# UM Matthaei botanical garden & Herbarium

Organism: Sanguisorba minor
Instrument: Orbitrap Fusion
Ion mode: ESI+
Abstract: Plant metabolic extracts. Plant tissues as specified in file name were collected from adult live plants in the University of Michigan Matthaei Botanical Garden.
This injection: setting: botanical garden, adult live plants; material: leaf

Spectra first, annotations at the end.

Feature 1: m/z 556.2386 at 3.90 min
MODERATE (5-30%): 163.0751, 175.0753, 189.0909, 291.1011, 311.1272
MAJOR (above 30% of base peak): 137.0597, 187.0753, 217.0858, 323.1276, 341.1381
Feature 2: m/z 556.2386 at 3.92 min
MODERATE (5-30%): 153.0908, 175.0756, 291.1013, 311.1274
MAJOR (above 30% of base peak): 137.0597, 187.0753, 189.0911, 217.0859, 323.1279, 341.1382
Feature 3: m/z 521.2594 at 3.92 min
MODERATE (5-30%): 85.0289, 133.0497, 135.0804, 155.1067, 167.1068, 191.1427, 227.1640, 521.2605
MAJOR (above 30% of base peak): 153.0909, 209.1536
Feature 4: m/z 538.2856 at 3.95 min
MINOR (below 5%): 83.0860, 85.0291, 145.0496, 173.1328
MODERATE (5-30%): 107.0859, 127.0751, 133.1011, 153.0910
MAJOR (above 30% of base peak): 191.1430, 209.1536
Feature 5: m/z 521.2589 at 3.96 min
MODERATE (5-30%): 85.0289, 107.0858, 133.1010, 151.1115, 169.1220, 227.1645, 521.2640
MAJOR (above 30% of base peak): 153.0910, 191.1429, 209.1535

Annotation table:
1 (556.2386): [M+NH4]+ of C26H34O12: COc1cc(C(O)C2COC(c3ccc(OC4OC(CO)C(O)C(O)C4O)c(OC)c3)C2CO)ccc1O, or an isomer much like it. Likely class: Lignan glycosides. Estimated probability 0.93.
Peaks: 291.1011 C19H15O3+; 217.0858 C13H13O3+; 189.0909 C12H13O2+; 187.0753 C12H11O2+; 175.0753 C11H11O2+; 163.0751 C10H11O2+; 137.0597 C8H9O2+
Candidates for C26H34O12 [M+NH4]+, with the chance of each: olivil 4-O-glucopyranoside, COc1cc(CC2(O)COC(c3ccc(OC4OC(CO)C(O)C(O)C4O)c(OC)c3)C2CO)ccc1O (0.08); COc1cc(C(O)C2COC(c3ccc(OC4OC(CO)C(O)C(O)C4O)c(OC)c3)C2CO)ccc1O (0.08); Olivil 4'-O-glucoside, COc1cc(C2OCC(O)(Cc3ccc(OC4OC(CO)C(O)C(O)C4O)c(OC)c3)C2CO)ccc1O (0.06); COc1cc2c(cc1O)CC(O)(CO)C(CO)C2c1ccc(OC2OC(CO)C(O)C(O)C2O)c(OC)c1 (0.05); Tanegoside (Not validated), COc1cc(C2OCC(C(OC3OC(CO)C(O)C(O)C3O)c3ccc(O)c(OC)c3)C2CO)ccc1O (0.04); not listed (0.69)
2 (556.2386): [M+NH4]+ of C26H34O12: COc1cc(C(O)C2COC(c3ccc(OC4OC(CO)C(O)C(O)C4O)c(OC)c3)C2CO)ccc1O, or an isomer much like it. Likely class: Lignan glycosides. Estimated probability 0.91.
Peaks: 291.1013 C19H15O3+; 217.0859 C13H13O3+; 189.0911 C12H13O2+; 187.0753 C12H11O2+; 175.0756 C11H11O2+; 153.0908 C9H13O2+; 137.0597 C8H9O2+
Candidates for C26H34O12 [M+NH4]+, with the chance of each: olivil 4-O-glucopyranoside, COc1cc(CC2(O)COC(c3ccc(OC4OC(CO)C(O)C(O)C4O)c(OC)c3)C2CO)ccc1O (0.08); COc1cc(C(O)C2COC(c3ccc(OC4OC(CO)C(O)C(O)C4O)c(OC)c3)C2CO)ccc1O (0.08); Olivil 4'-O-glucoside, COc1cc(C2OCC(O)(Cc3ccc(OC4OC(CO)C(O)C(O)C4O)c(OC)c3)C2CO)ccc1O (0.06); COc1cc2c(cc1O)CC(O)(CO)C(CO)C2c1ccc(OC2OC(CO)C(O)C(O)C2O)c(OC)c1 (0.05); Tanegoside (Not validated), COc1cc(C2OCC(C(OC3OC(CO)C(O)C(O)C3O)c3ccc(O)c(OC)c3)C2CO)ccc1O (0.04); not listed (0.69)
3 (521.2594): Composition C24H41O12+; not identified further. Likely class: Fatty Acyls. Estimated probability 1.00.
Peaks: 521.2605 C24H41O12+ precursor; 227.1640 C13H23O3+; 209.1536 C13H21O2+; 191.1427 C13H19O+; 167.1068 C10H15O2+; 155.1067 C9H15O2+; 153.0909 C9H13O2+; 135.0804 C9H11O+; 133.0497 C5H9O4+; 85.0289 C4H5O2+
4 (538.2856): [M+NH4]+ of C24H40O12; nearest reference OC1C(OCC2OC(OC(C)C=CC3(O)C(C)CC(=O)CC3(C)C)C(O)C(O)C2O)OCC(O)C1O, or a close isomer. (Lipids and lipid-like molecules / Fatty Acyls).
Peaks: 209.1536 C13H21O2+; 191.1430 C13H19O+; 173.1328 C13H17+; 153.0910 C9H13O2+; 133.1011 C10H13+; 127.0751 C7H11O2+; 107.0859 C8H11+; 85.0291 C4H5O2+
5 (521.2589): C24H41O12+; most likely C24H40O12 as [M+H]+. No structure assigned.
Peaks: 521.2640 C24H41O12+ precursor; 227.1645 C13H23O3+; 209.1535 C13H21O2+; 191.1429 C13H19O+; 169.1220 C10H17O2+; 153.0910 C9H13O2+; 151.1115 C10H15O+; 133.1010 C10H13+; 107.0858 C8H11+; 85.0289 C4H5O2+
